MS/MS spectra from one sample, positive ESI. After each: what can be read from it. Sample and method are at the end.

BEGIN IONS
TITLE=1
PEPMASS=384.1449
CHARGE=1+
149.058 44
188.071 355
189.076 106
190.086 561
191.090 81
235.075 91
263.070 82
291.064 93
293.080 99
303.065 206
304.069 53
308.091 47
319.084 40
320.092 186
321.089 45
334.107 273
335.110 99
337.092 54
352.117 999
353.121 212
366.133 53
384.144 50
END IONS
Neutral formula C21H21NO6 ([M+H]+); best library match Rhoeadine, SMILES COC1OC2c3cc4c(cc3CCN(C)C2c2ccc3c(c21)OCO3)OCO4. RT = 4.3 min.
Peaks:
- 384.144 = precursor
- 352.117 = C20H18NO5+ (CH4O lost)
- 334.107 = C20H16NO4+ (CH6O2 lost)
- 320.092 = C19H14NO4+ (C2H8O2 lost)
- 308.091 = C18H14NO4+ (C3H8O2 lost)
- 303.065 = C19H11O4+ (C2H11NO2 lost)
- 293.080 = C18H13O4+ (C3H9NO2 lost)
- 291.064 = C18H11O4+ (C3H11NO2 lost)
- 263.070 = C17H11O3+ (C4H11NO3 lost)
- 235.075 = C16H11O2+ (C5H11NO4 lost)
- 190.086 = C11H12NO2+ (C10H10O4 lost)
- 188.071 = C11H10NO2+ (C10H12O4 lost)
- 149.058 = C9H9O2+

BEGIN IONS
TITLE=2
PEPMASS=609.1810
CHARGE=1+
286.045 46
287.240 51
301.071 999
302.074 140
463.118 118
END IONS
The ion is C28H33O15+. RT = 4.3 min.
Peaks:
- 463.118 = C22H23O11+ (C6H10O4 lost)
- 301.071 = C16H13O6+
Chance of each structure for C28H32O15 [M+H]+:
- Diosmin, COc1ccc(-c2cc(=O)c3c(O)cc(OC4OC(COC5OC(C)C(O)C(O)C5O)C(O)C(O)C4O)cc3o2)cc1O (30%)
- none of these (70%)

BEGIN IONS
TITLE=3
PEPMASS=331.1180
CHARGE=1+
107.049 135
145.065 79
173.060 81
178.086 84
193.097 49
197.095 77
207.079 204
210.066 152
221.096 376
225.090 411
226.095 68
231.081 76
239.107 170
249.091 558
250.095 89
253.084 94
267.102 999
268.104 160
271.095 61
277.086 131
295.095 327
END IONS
C18H19O6+; most likely C18H18O6 as [M+H]+. No structure assigned. RT = 4.5 min.
Peaks:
- 295.095 = C18H15O4+ (2 H2O lost)
- 277.086 = C18H13O3+ (3 H2O lost)
- 271.095 = C16H15O4+ (C2H4O2 lost)
- 267.102 = C17H15O3+ (CH2O2 + H2O lost)
- 253.084 = C16H13O3+ (C2H6O3 lost)
- 249.091 = C17H13O2+ (CH6O4 lost)
- 239.107 = C16H15O2+ (C2H4O4 lost)
- 231.081 = C17H11O+ (CH8O5 lost)
- 225.090 = C15H13O2+ (C3H6O4 lost)
- 221.096 = C16H13O+ (C2H6O5 lost)
- 207.079 = C15H11O+ (C3H8O5 lost)
- 197.095 = C14H13O+ (C4H6O5 lost)
- 173.060 = C11H9O2+ (C7H10O4 lost)
- 145.065 = C10H9O+ (C8H10O5 lost)
- 107.049 = C7H7O+

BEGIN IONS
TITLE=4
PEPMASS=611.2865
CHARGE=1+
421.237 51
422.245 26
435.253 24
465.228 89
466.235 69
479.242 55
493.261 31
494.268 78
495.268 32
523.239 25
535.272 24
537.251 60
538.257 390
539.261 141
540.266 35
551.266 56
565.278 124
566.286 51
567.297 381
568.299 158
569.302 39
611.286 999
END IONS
C35H39N4O6+; most likely C35H38N4O6 as [M+H]+. No structure assigned. RT = 8.0 min.
Peaks:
- 611.286 = precursor
- 567.297 = C34H39N4O4+ (CO2 lost)
- 565.278 = C34H37N4O4+ (CH2O2 lost)
- 551.266 = C33H35N4O4+ (C2H4O2 lost)
- 538.257 = C34H36NO5+ (CH3N3O lost)
- 537.251 = C32H33N4O4+ (C3H6O2 lost)
- 535.272 = C33H35N4O3+ (C2H4O3 lost)
- 523.239 = C31H31N4O4+ (C4H8O2 lost)
- 465.228 = C29H29N4O2+ (C6H10O4 lost)
- 435.253 = C29H31N4+ (C6H8O6 lost)

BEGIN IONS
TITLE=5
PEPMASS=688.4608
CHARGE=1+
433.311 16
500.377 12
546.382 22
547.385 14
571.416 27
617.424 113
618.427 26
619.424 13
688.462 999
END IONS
C35H63N5NaO7+; most likely C35H63N5O7 as [M+Na]+. No structure assigned. RT = 8.8 min.
Chance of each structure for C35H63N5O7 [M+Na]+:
- CCCCCCCC(C)CC(C)C1OC(=O)C(C)NC(=O)C(C)NC(=O)C(CC(C)C)NC(=O)C(C(C)C)NC(=O)CNC(=O)C1C (in silico) (14%)
- CC(C)CCCCC(C)(C)CCCC1CC(=O)NCC(=O)NC(C(C)C)C(=O)NC(CC(C)C)C(=O)NC(C)C(=O)NC(C)C(=O)O1 (8%)
- none of these (78%)

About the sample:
Study organism: Homo sapiens
Acquired on: maXis
Data set: Mattress Dust
Keywords: asthma
